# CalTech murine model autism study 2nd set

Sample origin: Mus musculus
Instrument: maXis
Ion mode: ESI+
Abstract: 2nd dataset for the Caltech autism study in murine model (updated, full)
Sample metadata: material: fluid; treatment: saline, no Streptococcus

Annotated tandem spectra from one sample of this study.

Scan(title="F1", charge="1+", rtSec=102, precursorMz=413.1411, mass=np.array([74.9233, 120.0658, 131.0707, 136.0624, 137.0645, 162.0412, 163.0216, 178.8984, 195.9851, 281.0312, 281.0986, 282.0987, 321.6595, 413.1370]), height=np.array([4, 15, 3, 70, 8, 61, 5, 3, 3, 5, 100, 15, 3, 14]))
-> [M+H]+ of C15H20N6O8. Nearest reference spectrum N6-Threonylcarbamoyladenosine, CC(O)C(NC(=O)Nc1ncnc2c1ncn2C1OC(CO)C(O)C1O)C(=O)O; the fit is partial, so an isomer is as likely. (Purine nucleosides).
Peaks: 120.0658 = C4H10NO3+; 136.0624 = C5H6N5+

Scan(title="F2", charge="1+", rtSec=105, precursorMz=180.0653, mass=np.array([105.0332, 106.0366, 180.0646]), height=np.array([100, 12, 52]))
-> The ion is C9H10NO3+. Class: Benzene and substituted derivatives. May be an in-source fragment.
Peaks: 105.0332 = C7H5O+; 180.0646 = C9H10NO3+ precursor

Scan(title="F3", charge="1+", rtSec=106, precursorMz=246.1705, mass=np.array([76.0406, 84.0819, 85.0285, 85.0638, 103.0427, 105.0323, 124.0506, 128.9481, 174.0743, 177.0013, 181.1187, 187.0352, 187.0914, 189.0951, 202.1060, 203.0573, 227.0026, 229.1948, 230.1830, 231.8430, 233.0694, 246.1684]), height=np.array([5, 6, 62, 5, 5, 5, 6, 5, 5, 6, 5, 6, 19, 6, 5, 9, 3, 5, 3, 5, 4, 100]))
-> The ion is C12H24NO4+.
Peaks: 76.0406 = C2H6NO2+; 84.0819 = C5H10N+; 85.0285 = C4H5O2+; 85.0638 = C5H9O+; 246.1684 = C12H24NO4+ precursor

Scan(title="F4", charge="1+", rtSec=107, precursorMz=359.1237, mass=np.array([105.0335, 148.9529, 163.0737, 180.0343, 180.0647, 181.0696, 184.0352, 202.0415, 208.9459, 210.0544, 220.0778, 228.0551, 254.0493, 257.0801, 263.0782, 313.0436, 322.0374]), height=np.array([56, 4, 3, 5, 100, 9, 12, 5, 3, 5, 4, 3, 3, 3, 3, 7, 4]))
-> The ion is C18H19N2O6+. Class: Benzene and substituted derivatives.
Peaks: 105.0335 = C7H5O+; 180.0647 = C9H10NO3+; 210.0544 = C13H8NO2+

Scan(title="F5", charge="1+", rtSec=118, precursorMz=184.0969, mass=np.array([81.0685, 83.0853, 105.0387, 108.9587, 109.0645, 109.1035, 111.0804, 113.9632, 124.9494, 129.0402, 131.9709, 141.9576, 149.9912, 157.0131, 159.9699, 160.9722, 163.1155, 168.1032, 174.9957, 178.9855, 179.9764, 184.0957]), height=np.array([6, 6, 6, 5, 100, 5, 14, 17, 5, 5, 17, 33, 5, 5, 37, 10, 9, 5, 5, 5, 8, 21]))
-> The ion is C9H14NO3+. Class: Carboxylic acids and derivatives.
Peaks: 83.0853 = C6H11+; 109.0645 = C7H9O+; 111.0804 = C7H11O+; 184.0957 = C9H14NO3+ precursor

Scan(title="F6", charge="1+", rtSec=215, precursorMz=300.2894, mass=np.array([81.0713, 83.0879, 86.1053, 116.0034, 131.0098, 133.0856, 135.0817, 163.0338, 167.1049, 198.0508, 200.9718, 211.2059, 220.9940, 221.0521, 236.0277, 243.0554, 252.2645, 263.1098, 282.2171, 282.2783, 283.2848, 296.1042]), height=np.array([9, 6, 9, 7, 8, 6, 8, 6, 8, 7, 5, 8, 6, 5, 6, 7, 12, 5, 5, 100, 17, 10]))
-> The ion is C18H38NO2+.
Peaks: 81.0713 = C6H9+; 211.2059 = C14H27O+; 282.2783 = C18H36NO+

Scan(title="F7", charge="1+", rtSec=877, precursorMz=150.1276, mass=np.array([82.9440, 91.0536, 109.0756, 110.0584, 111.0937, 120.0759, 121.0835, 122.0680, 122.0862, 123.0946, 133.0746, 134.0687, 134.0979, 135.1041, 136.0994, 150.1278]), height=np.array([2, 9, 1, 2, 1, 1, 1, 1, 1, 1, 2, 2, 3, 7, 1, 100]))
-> The ion is C10H16N+.
Peaks: 91.0536 = C7H7+; 134.0979 = C9H12N+; 135.1041 = C9H13N+•; 150.1278 = C10H16N+ precursor
